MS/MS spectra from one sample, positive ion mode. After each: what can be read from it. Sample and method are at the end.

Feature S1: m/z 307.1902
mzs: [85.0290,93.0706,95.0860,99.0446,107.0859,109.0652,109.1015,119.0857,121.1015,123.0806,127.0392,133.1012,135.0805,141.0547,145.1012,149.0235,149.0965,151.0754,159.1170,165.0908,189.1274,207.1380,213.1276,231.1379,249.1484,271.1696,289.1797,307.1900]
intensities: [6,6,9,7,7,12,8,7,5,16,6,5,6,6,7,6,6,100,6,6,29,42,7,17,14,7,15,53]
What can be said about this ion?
Composition C18H27O4+; not identified further. Retention time: 432 s.
Fragment ions: 85.0290 C4H5O2+; 93.0706 C7H9+; 95.0860 C7H11+; 99.0446 C5H7O2+; 107.0859 C8H11+; 109.0652 C7H9O+; 109.1015 C8H13+; 119.0857 C9H11+; 121.1015 C9H13+; 123.0806 C8H11O+; 127.0392 C6H7O3+; 133.1012 C10H13+; 135.0805 C9H11O+; 141.0547 C7H9O3+; 145.1012 C11H13+; 149.0235 C8H5O3+; 149.0965 C10H13O+; 151.0754 C9H11O2+; 159.1170 C12H15+; 165.0908 C10H13O2+; 189.1274 C13H17O+; 207.1380 C13H19O2+; 213.1276 C15H17O+ (C3H10O3 lost); 231.1379 C15H19O2+ (C3H8O2 lost); 249.1484 C15H21O3+ (C3H6O lost); 271.1696 C18H23O2+ (2 H2O lost); 289.1797 C18H25O3+ (H2O lost); 307.1900 C18H27O4+ precursor

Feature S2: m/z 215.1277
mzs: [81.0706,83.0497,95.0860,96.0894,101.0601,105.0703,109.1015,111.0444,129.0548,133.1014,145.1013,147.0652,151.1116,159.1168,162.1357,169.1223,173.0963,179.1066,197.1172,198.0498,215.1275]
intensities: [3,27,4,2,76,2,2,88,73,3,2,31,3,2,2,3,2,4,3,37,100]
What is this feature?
Composition C11H19O4+; not identified further. Retention time: 435 s.
Fragment ions: 83.0497 C5H7O+; 95.0860 C7H11+; 101.0601 C5H9O2+; 111.0444 C6H7O2+; 129.0548 C6H9O3+ (C5H10O lost); 147.0652 C6H11O4+ (C5H8 lost); 179.1066 C11H15O2+ (2 H2O lost); 215.1275 C11H19O4+ precursor

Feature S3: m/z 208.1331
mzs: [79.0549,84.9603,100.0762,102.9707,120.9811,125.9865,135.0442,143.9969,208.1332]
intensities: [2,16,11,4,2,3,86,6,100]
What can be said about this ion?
Composition C12H18NO2+; not identified further. Class: Benzene and substituted derivatives. Retention time: 438 s.
Fragment ions: 100.0762 C5H10NO+; 135.0442 C8H7O2+ (C4H11N lost); 208.1332 C12H18NO2+ precursor

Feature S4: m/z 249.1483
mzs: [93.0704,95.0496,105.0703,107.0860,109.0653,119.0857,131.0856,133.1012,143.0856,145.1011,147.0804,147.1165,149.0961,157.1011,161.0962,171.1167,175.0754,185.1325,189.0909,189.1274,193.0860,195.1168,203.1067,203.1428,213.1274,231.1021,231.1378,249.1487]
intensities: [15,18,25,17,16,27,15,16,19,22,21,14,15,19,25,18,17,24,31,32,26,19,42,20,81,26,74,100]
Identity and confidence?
Composition C15H21O3+; not identified further. Retention time: 417 s.
Fragment ions: 93.0704 C7H9+; 95.0496 C6H7O+; 105.0703 C8H9+; 107.0860 C8H11+; 109.0653 C7H9O+; 119.0857 C9H11+; 131.0856 C10H11+; 133.1012 C10H13+; 143.0856 C11H11+; 145.1011 C11H13+; 147.0804 C10H11O+; 147.1165 C11H15+; 149.0961 C10H13O+; 157.1011 C12H13+ (C3H8O3 lost); 161.0962 C11H13O+ (C4H8O2 lost); 171.1167 C13H15+ (C2H6O3 lost); 175.0754 C11H11O2+ (C4H10O lost); 185.1325 C14H17+ (CH2O2 + H2O lost); 189.0909 C12H13O2+ (C3H8O lost); 189.1274 C13H17O+ (C2H4O2 lost); 193.0860 C11H13O3+ (C4H8 lost); 195.1168 C15H15+ (3 H2O lost); 203.1067 C13H15O2+ (C2H6O lost); 203.1428 C14H19O+ (CH2O2 lost); 213.1274 C15H17O+ (2 H2O lost); 231.1378 C15H19O2+ (H2O lost); 249.1487 C15H21O3+ precursor

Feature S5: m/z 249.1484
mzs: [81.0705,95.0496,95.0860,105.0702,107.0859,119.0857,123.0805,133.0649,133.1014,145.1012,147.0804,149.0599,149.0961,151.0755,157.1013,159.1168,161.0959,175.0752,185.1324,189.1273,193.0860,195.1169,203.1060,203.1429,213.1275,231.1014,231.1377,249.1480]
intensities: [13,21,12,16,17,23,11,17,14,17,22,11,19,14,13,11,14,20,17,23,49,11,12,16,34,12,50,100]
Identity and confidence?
Composition C15H21O3+; not identified further. Retention time: 423 s.
Fragment ions: 81.0705 C6H9+; 95.0496 C6H7O+; 95.0860 C7H11+; 105.0702 C8H9+; 107.0859 C8H11+; 119.0857 C9H11+; 123.0805 C8H11O+; 133.0649 C9H9O+; 133.1014 C10H13+; 145.1012 C11H13+; 147.0804 C10H11O+; 149.0599 C9H9O2+; 149.0961 C10H13O+; 151.0755 C9H11O2+ (C6H10O lost); 157.1013 C12H13+ (C3H8O3 lost); 159.1168 C12H15+ (C3H6O3 lost); 161.0959 C11H13O+ (C4H8O2 lost); 175.0752 C11H11O2+ (C4H10O lost); 185.1324 C14H17+ (CH2O2 + H2O lost); 189.1273 C13H17O+ (C2H4O2 lost); 193.0860 C11H13O3+ (C4H8 lost); 195.1169 C15H15+ (3 H2O lost); 203.1060 C13H15O2+ (C2H6O lost); 203.1429 C14H19O+ (CH2O2 lost); 213.1275 C15H17O+ (2 H2O lost); 231.1377 C15H19O2+ (H2O lost); 249.1480 C15H21O3+ precursor

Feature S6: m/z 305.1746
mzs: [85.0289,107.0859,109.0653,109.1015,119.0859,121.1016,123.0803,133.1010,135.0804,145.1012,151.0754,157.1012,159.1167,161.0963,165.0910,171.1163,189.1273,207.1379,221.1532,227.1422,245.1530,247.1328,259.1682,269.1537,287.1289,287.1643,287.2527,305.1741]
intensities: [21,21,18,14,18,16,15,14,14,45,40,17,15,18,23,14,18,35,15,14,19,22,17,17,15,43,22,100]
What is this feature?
Composition C18H25O4+; not identified further. Retention time: 428 s.
Fragment ions: 85.0289 C4H5O2+; 107.0859 C8H11+; 109.0653 C7H9O+; 109.1015 C8H13+; 119.0859 C9H11+; 121.1016 C9H13+; 123.0803 C8H11O+; 133.1010 C10H13+; 135.0804 C9H11O+; 145.1012 C11H13+; 151.0754 C9H11O2+; 157.1012 C12H13+; 159.1167 C12H15+; 161.0963 C11H13O+; 165.0910 C10H13O2+; 171.1163 C13H15+; 189.1273 C13H17O+; 207.1379 C13H19O2+ (C5H6O2 lost); 221.1532 C14H21O2+ (C4H4O2 lost); 247.1328 C15H19O3+ (C3H6O lost); 269.1537 C18H21O2+ (2 H2O lost); 287.1643 C18H23O3+ (H2O lost); 305.1741 C18H25O4+ precursor

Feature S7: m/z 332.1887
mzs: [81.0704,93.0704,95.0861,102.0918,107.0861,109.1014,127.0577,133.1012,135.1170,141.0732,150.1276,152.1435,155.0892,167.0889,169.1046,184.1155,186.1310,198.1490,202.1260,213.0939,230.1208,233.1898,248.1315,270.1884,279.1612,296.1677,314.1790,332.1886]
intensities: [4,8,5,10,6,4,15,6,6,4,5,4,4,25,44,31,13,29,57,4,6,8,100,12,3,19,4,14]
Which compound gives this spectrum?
Ion C16H30NO4S+, likely [M+H]+ of C16H29NO4S; structure open. Retention time: 412 s.
Fragment ions: 81.0704 C6H9+; 93.0704 C7H9+; 95.0861 C7H11+; 102.0918 C5H12NO+; 107.0861 C8H11+; 109.1014 C8H13+; 127.0577 C7H11S+; 133.1012 C10H13+; 135.1170 C10H15+; 150.1276 C10H16N+; 152.1435 C10H18N+; 155.0892 C9H15S+; 167.0889 C10H15S+; 169.1046 C10H17S+; 184.1155 C10H18NS+; 186.1310 C10H20NS+; 198.1490 C11H20NO2+; 202.1260 C10H20NOS+; 230.1208 C11H20NO2S+; 233.1898 C16H25O+ (H5NO3S lost); 248.1315 C11H22NO3S+ (C5H8O lost); 270.1884 C15H28NOS+ (CH2O3 lost); 296.1677 C16H26NO2S+ (2 H2O lost); 314.1790 C16H28NO3S+ (H2O lost); 332.1886 C16H30NO4S+ precursor

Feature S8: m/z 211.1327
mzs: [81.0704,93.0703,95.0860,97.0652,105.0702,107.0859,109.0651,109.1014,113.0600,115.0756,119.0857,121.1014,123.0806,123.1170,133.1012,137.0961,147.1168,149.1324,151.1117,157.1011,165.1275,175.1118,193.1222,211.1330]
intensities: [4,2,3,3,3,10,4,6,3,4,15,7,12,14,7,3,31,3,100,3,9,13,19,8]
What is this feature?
Ion C12H19O3+, likely [M+H]+ of C12H18O3; structure open. Retention time: 409 s.
Fragment ions: 81.0704 C6H9+; 107.0859 C8H11+; 109.1014 C8H13+; 115.0756 C6H11O2+ (C6H8O lost); 119.0857 C9H11+ (C3H8O3 lost); 121.1014 C9H13+ (C3H6O3 lost); 123.0806 C8H11O+ (C4H8O2 lost); 123.1170 C9H15+ (C3H4O3 lost); 133.1012 C10H13+ (C2H6O3 lost); 147.1168 C11H15+ (CH2O2 + H2O lost); 151.1117 C10H15O+ (C2H4O2 lost); 165.1275 C11H17O+ (CH2O2 lost); 175.1118 C12H15O+ (2 H2O lost); 193.1222 C12H17O2+ (H2O lost); 211.1330 C12H19O3+ precursor

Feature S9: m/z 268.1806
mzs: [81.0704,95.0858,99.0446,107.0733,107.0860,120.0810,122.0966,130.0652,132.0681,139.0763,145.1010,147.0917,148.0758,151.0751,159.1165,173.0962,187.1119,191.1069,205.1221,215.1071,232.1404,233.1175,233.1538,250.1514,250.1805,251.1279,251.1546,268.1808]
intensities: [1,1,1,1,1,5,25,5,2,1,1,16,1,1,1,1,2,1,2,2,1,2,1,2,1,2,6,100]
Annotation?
Ion C17H22N3+, likely [M+H]+ of C17H21N3; structure open. Class: Benzene and substituted derivatives. Retention time: 417 s.
Fragment ions: 120.0810 C8H10N+; 122.0966 C8H12N+; 130.0652 C9H8N+; 147.0917 C9H11N2+; 251.1546 C17H19N2+ (NH3 lost); 268.1808 C17H22N3+ precursor
Possible structures for C17H21N3 [M+H]+ (probability): 1,2-bis(2-ethylphenyl)guanidine, CCc1ccccc1N=C(N)Nc1ccccc1CC, p=0.10; other, p=0.90

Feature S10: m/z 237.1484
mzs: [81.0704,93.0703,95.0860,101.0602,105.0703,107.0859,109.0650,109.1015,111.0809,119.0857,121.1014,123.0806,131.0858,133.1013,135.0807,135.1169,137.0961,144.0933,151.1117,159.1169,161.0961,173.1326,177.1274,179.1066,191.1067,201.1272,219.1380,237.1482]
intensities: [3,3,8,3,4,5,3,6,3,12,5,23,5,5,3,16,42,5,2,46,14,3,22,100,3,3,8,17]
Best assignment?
Ion C14H21O3+, likely [M+H]+ of C14H20O3; structure open. Retention time: 412 s.
Fragment ions: 95.0860 C7H11+; 107.0859 C8H11+; 109.1015 C8H13+; 119.0857 C9H11+; 121.1014 C9H13+; 123.0806 C8H11O+; 131.0858 C10H11+; 133.1013 C10H13+; 135.1169 C10H15+; 137.0961 C9H13O+; 159.1169 C12H15+ (C2H6O3 lost); 161.0961 C11H13O+ (C3H8O2 lost); 177.1274 C12H17O+ (C2H4O2 lost); 179.1066 C11H15O2+ (C3H6O lost); 219.1380 C14H19O2+ (H2O lost); 237.1482 C14H21O3+ precursor
Possible structures for C14H20O3 [M+H]+ (probability): CC(=O)C=C(C)C12OOC(C=C1C)CC2(C)C, p=0.47; CC(=O)C=C(C)C12OC1(C)C1OC1CC2(C)C, p=0.12; 4-[5-(4-oxopentan-2-yl)furan-2-yl]pentan-2-one, CC(=O)CC(C)c1ccc(C(C)CC(C)=O)o1, p=0.10; other, p=0.31

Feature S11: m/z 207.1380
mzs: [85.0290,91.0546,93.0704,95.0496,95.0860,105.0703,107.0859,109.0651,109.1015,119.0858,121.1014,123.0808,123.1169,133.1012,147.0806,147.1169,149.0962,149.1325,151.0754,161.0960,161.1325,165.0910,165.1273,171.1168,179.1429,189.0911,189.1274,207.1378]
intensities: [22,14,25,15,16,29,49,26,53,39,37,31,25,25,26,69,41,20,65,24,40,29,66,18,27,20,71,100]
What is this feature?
Composition C13H19O2+; not identified further. Retention time: 430 s.
Fragment ions: 85.0290 C4H5O2+; 91.0546 C7H7+; 93.0704 C7H9+; 95.0496 C6H7O+; 95.0860 C7H11+; 105.0703 C8H9+; 107.0859 C8H11+; 109.0651 C7H9O+ (C6H10O lost); 109.1015 C8H13+ (C5H6O2 lost); 119.0858 C9H11+ (C4H8O2 lost); 121.1014 C9H13+ (C4H6O2 lost); 123.0808 C8H11O+ (C5H8O lost); 123.1169 C9H15+ (C4H4O2 lost); 133.1012 C10H13+ (C3H6O2 lost); 147.0806 C10H11O+ (C3H8O lost); 147.1169 C11H15+ (C2H4O2 lost); 149.0962 C10H13O+ (C3H6O lost); 149.1325 C11H17+ (C2H2O2 lost); 151.0754 C9H11O2+ (C4H8 lost); 161.0960 C11H13O+ (C2H6O lost); 161.1325 C12H17+ (CH2O2 lost); 165.0910 C10H13O2+ (C3H6 lost); 165.1273 C11H17O+ (C2H2O lost); 171.1168 C13H15+ (2 H2O lost); 179.1429 C12H19O+ (CO lost); 189.1274 C13H17O+ (H2O lost); 207.1378 C13H19O2+ precursor

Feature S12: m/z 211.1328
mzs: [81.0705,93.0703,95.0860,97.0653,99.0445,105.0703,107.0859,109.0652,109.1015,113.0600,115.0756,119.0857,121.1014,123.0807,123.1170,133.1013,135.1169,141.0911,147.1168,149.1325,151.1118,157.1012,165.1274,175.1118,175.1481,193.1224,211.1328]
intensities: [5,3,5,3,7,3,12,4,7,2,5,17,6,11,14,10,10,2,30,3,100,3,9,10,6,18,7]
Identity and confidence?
Ion C12H19O3+, likely [M+H]+ of C12H18O3; structure open. Retention time: 418 s.
Fragment ions: 81.0705 C6H9+; 95.0860 C7H11+; 99.0445 C5H7O2+; 107.0859 C8H11+; 109.1015 C8H13+; 115.0756 C6H11O2+ (C6H8O lost); 119.0857 C9H11+ (C3H8O3 lost); 121.1014 C9H13+ (C3H6O3 lost); 123.0807 C8H11O+ (C4H8O2 lost); 123.1170 C9H15+ (C3H4O3 lost); 133.1013 C10H13+ (C2H6O3 lost); 135.1169 C10H15+ (C2H4O3 lost); 147.1168 C11H15+ (CH2O2 + H2O lost); 151.1118 C10H15O+ (C2H4O2 lost); 165.1274 C11H17O+ (CH2O2 lost); 175.1118 C12H15O+ (2 H2O lost); 193.1224 C12H17O2+ (H2O lost); 211.1328 C12H19O3+ precursor

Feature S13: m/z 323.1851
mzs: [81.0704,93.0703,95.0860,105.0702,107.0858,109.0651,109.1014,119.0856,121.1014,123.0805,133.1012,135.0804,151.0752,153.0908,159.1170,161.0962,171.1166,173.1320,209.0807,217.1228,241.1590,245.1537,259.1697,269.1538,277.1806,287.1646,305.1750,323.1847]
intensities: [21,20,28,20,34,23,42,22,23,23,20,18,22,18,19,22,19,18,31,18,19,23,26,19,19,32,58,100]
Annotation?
Ion C18H27O5+, likely [M+H]+ of C18H26O5; structure open. Retention time: 420 s.
Fragment ions: 81.0704 C6H9+; 93.0703 C7H9+; 95.0860 C7H11+; 105.0702 C8H9+; 107.0858 C8H11+; 109.0651 C7H9O+; 109.1014 C8H13+; 119.0856 C9H11+; 121.1014 C9H13+; 123.0805 C8H11O+; 133.1012 C10H13+; 135.0804 C9H11O+; 151.0752 C9H11O2+; 153.0908 C9H13O2+; 159.1170 C12H15+; 161.0962 C11H13O+; 171.1166 C13H15+; 173.1320 C13H17+; 209.0807 C11H13O4+; 217.1228 C14H17O2+; 241.1590 C17H21O+ (CH6O4 lost); 245.1537 C16H21O2+ (C2H6O3 lost); 259.1697 C17H23O2+ (CH2O2 + H2O lost); 269.1538 C18H21O2+ (3 H2O lost); 277.1806 C17H25O3+ (CH2O2 lost); 287.1646 C18H23O3+ (2 H2O lost); 305.1750 C18H25O4+ (H2O lost); 323.1847 C18H27O5+ precursor

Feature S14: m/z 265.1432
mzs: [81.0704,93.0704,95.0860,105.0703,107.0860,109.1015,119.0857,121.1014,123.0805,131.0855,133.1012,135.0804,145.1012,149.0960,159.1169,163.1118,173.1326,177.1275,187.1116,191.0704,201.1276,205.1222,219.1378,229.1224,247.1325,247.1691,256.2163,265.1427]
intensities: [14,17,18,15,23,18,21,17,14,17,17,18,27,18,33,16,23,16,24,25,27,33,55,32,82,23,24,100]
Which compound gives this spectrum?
Composition C15H21O4+; not identified further. Retention time: 419 s.
Fragment ions: 81.0704 C6H9+; 93.0704 C7H9+; 95.0860 C7H11+; 105.0703 C8H9+; 107.0860 C8H11+; 109.1015 C8H13+; 119.0857 C9H11+; 121.1014 C9H13+; 123.0805 C8H11O+; 131.0855 C10H11+; 133.1012 C10H13+; 135.0804 C9H11O+; 145.1012 C11H13+; 149.0960 C10H13O+; 159.1169 C12H15+; 163.1118 C11H15O+; 173.1326 C13H17+ (C2H4O4 lost); 177.1275 C12H17O+ (C3H4O3 lost); 187.1116 C13H15O+ (C2H6O3 lost); 191.0704 C11H11O3+ (C4H10O lost); 201.1276 C14H17O+ (CH2O2 + H2O lost); 205.1222 C13H17O2+ (C2H4O2 lost); 219.1378 C14H19O2+ (CH2O2 lost); 229.1224 C15H17O2+ (2 H2O lost); 247.1325 C15H19O3+ (H2O lost); 265.1427 C15H21O4+ precursor

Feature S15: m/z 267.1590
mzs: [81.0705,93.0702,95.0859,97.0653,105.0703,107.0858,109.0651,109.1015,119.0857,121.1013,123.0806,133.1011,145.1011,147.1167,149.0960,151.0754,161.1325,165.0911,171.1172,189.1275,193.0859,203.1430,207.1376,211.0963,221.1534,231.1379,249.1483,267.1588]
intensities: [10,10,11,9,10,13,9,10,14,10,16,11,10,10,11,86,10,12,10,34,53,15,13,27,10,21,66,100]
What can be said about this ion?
Composition C15H23O4+; not identified further. Retention time: 412 s.
Fragment ions: 81.0705 C6H9+; 93.0702 C7H9+; 95.0859 C7H11+; 97.0653 C6H9O+; 105.0703 C8H9+; 107.0858 C8H11+; 109.0651 C7H9O+; 109.1015 C8H13+; 119.0857 C9H11+; 121.1013 C9H13+; 123.0806 C8H11O+; 133.1011 C10H13+; 145.1011 C11H13+; 147.1167 C11H15+; 149.0960 C10H13O+; 151.0754 C9H11O2+; 161.1325 C12H17+; 165.0911 C10H13O2+; 171.1172 C13H15+ (C2H8O4 lost); 189.1275 C13H17O+ (C2H6O3 lost); 193.0859 C11H13O3+ (C4H10O lost); 203.1430 C14H19O+ (CH2O2 + H2O lost); 207.1376 C13H19O2+ (C2H4O2 lost); 211.0963 C11H15O4+ (C4H8 lost); 221.1534 C14H21O2+ (CH2O2 lost); 231.1379 C15H19O2+ (2 H2O lost); 249.1483 C15H21O3+ (H2O lost); 267.1588 C15H23O4+ precursor

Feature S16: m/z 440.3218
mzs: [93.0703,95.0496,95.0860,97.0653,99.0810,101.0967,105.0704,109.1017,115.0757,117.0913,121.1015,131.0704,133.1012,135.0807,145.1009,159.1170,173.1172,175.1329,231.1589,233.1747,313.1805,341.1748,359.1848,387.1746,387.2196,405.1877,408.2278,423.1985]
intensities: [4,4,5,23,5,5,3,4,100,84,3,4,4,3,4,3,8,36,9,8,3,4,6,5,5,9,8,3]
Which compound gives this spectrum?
Ion C21H46NO8+, likely [M+NH4]+ of C21H42O8; structure open. Retention time: 433 s.
Fragment ions: 95.0860 C7H11+; 97.0653 C6H9O+; 99.0810 C6H11O+; 101.0967 C6H13O+; 115.0757 C6H11O2+; 117.0913 C6H13O2+; 131.0704 C6H11O3+; 173.1172 C9H17O3+; 175.1329 C9H19O3+; 231.1589 C12H23O4+; 233.1747 C12H25O4+

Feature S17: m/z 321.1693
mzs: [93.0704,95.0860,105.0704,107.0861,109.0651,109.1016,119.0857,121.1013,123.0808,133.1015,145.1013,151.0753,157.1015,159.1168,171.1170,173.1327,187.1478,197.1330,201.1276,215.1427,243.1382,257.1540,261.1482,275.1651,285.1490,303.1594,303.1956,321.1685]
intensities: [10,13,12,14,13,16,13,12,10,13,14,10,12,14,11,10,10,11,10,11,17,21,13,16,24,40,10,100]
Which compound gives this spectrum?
Ion C18H25O5+, likely [M+H]+ of C18H24O5; structure open. Retention time: 413 s.
Fragment ions: 93.0704 C7H9+; 95.0860 C7H11+; 105.0704 C8H9+; 107.0861 C8H11+; 109.0651 C7H9O+; 109.1016 C8H13+; 119.0857 C9H11+; 121.1013 C9H13+; 123.0808 C8H11O+; 133.1015 C10H13+; 145.1013 C11H13+; 151.0753 C9H11O2+; 157.1015 C12H13+; 159.1168 C12H15+; 171.1170 C13H15+; 173.1327 C13H17+; 187.1478 C14H19+; 197.1330 C15H17+; 201.1276 C14H17O+; 215.1427 C15H19O+; 243.1382 C16H19O2+ (C2H6O3 lost); 257.1540 C17H21O2+ (CH2O2 + H2O lost); 261.1482 C16H21O3+ (C2H4O2 lost); 275.1651 C17H23O3+ (CH2O2 lost); 285.1490 C18H21O3+ (2 H2O lost); 303.1594 C18H23O4+ (H2O lost); 321.1685 C18H25O5+ precursor

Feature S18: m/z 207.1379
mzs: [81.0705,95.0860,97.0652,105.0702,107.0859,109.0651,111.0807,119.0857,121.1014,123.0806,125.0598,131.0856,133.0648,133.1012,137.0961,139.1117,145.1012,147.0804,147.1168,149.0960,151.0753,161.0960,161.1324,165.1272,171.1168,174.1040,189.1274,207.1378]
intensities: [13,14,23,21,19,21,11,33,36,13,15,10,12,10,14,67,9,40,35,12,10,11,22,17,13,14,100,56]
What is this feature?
Composition C13H19O2+; not identified further. Retention time: 435 s.
Fragment ions: 81.0705 C6H9+; 95.0860 C7H11+; 97.0652 C6H9O+; 105.0702 C8H9+; 107.0859 C8H11+; 109.0651 C7H9O+ (C6H10O lost); 111.0807 C7H11O+ (C6H8O lost); 119.0857 C9H11+ (C4H8O2 lost); 121.1014 C9H13+ (C4H6O2 lost); 123.0806 C8H11O+ (C5H8O lost); 125.0598 C7H9O2+ (C6H10 lost); 131.0856 C10H11+ (C3H8O2 lost); 133.0648 C9H9O+ (C4H10O lost); 133.1012 C10H13+ (C3H6O2 lost); 137.0961 C9H13O+ (C4H6O lost); 139.1117 C9H15O+ (C4H4O lost); 145.1012 C11H13+ (C2H6O2 lost); 147.0804 C10H11O+ (C3H8O lost); 147.1168 C11H15+ (C2H4O2 lost); 149.0960 C10H13O+ (C3H6O lost); 151.0753 C9H11O2+ (C4H8 lost); 161.0960 C11H13O+ (C2H6O lost); 161.1324 C12H17+ (CH2O2 lost); 165.1272 C11H17O+ (C2H2O lost); 171.1168 C13H15+ (2 H2O lost); 174.1040 C12H14O+•; 189.1274 C13H17O+ (H2O lost); 207.1378 C13H19O2+ precursor

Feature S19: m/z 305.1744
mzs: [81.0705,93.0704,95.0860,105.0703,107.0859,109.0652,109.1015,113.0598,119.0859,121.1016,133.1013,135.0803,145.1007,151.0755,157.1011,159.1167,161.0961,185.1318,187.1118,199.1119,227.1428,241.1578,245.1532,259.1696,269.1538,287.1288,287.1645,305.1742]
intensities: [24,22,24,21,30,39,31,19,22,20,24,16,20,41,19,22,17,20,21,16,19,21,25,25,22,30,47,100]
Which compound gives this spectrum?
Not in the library, but it fragments like parthenolide (C=C1C(=O)OC2C1CCC(C)=CCCC1(C)OC21) offset by +56.0262 = +C3H4O. Formula C18H24O4, [M+H]+. The formula is firmer than the structure. Co-elutes with S13, which gives this ion as a fragment: possibly formed in the source. Retention time: 422 s.
Fragment ions: 81.0705 C6H9+; 93.0704 C7H9+; 95.0860 C7H11+; 105.0703 C8H9+; 107.0859 C8H11+; 109.0652 C7H9O+; 109.1015 C8H13+; 119.0859 C9H11+; 121.1016 C9H13+; 133.1013 C10H13+; 135.0803 C9H11O+; 145.1007 C11H13+; 151.0755 C9H11O2+; 157.1011 C12H13+; 159.1167 C12H15+; 161.0961 C11H13O+; 187.1118 C13H15O+; 199.1119 C14H15O+; 227.1428 C16H19O+ (C2H6O3 lost); 245.1532 C16H21O2+ (C2H4O2 lost); 259.1696 C17H23O2+ (CH2O2 lost); 269.1538 C18H21O2+ (2 H2O lost); 287.1645 C18H23O3+ (H2O lost); 305.1742 C18H25O4+ precursor

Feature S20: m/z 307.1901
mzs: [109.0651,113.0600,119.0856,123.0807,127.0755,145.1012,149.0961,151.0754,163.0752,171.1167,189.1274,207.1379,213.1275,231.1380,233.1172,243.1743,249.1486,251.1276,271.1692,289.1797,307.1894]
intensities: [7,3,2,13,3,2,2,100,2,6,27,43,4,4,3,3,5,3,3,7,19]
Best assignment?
Composition C18H27O4+; not identified further. Retention time: 425 s.
Fragment ions: 109.0651 C7H9O+; 123.0807 C8H11O+; 151.0754 C9H11O2+; 171.1167 C13H15+; 189.1274 C13H17O+; 207.1379 C13H19O2+; 249.1486 C15H21O3+ (C3H6O lost); 289.1797 C18H25O3+ (H2O lost); 307.1894 C18H27O4+ precursor

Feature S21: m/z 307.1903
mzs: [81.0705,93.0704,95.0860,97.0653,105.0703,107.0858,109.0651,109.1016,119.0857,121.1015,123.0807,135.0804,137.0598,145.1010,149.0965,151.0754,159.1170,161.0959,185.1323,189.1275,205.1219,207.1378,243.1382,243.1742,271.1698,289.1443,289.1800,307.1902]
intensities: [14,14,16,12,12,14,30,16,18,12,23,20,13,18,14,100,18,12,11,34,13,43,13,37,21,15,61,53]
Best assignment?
Composition C18H27O4+; not identified further. Retention time: 419 s.
Fragment ions: 81.0705 C6H9+; 93.0704 C7H9+; 95.0860 C7H11+; 97.0653 C6H9O+; 105.0703 C8H9+; 107.0858 C8H11+; 109.0651 C7H9O+; 109.1016 C8H13+; 119.0857 C9H11+; 121.1015 C9H13+; 123.0807 C8H11O+; 135.0804 C9H11O+; 137.0598 C8H9O2+; 145.1010 C11H13+; 149.0965 C10H13O+; 151.0754 C9H11O2+; 159.1170 C12H15+; 161.0959 C11H13O+; 185.1323 C14H17+; 189.1275 C13H17O+; 205.1219 C13H17O2+; 207.1378 C13H19O2+; 243.1382 C16H19O2+ (C2H8O2 lost); 243.1742 C17H23O+ (CH2O2 + H2O lost); 271.1698 C18H23O2+ (2 H2O lost); 289.1800 C18H25O3+ (H2O lost); 307.1902 C18H27O4+ precursor

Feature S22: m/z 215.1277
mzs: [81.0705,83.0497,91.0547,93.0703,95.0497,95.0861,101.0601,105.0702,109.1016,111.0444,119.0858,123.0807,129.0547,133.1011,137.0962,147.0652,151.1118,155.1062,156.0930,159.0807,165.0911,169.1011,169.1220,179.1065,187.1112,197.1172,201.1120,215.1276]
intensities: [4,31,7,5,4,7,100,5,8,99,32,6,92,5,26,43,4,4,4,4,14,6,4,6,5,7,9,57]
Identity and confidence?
Composition C11H19O4+; not identified further. Retention time: 410 s.
Fragment ions: 83.0497 C5H7O+; 91.0547 C7H7+; 93.0703 C7H9+; 95.0497 C6H7O+; 95.0861 C7H11+; 101.0601 C5H9O2+; 105.0702 C8H9+; 109.1016 C8H13+; 111.0444 C6H7O2+; 119.0858 C9H11+ (C2H8O4 lost); 123.0807 C8H11O+ (C3H8O3 lost); 129.0547 C6H9O3+ (C5H10O lost); 133.1011 C10H13+ (CH6O4 lost); 137.0962 C9H13O+ (C2H6O3 lost); 147.0652 C6H11O4+ (C5H8 lost); 151.1118 C10H15O+ (CH2O2 + H2O lost); 165.0911 C10H13O2+ (CH6O2 lost); 179.1065 C11H15O2+ (2 H2O lost); 197.1172 C11H17O3+ (H2O lost); 201.1120 C10H17O4+ (CH2 lost); 215.1276 C11H19O4+ precursor

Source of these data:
Source given for the study: environmental samples
MS platform: Q Exactive
Study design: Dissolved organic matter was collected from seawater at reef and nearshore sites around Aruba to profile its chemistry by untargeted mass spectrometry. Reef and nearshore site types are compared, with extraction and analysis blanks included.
Method: C18 reverse phase, Q Exactive
Material: seawater dissolved organic matter
Setting: nearshore
Extract: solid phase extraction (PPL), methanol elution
Depth (m): 15
Title: DOM samples from Aruba 2019
Accession: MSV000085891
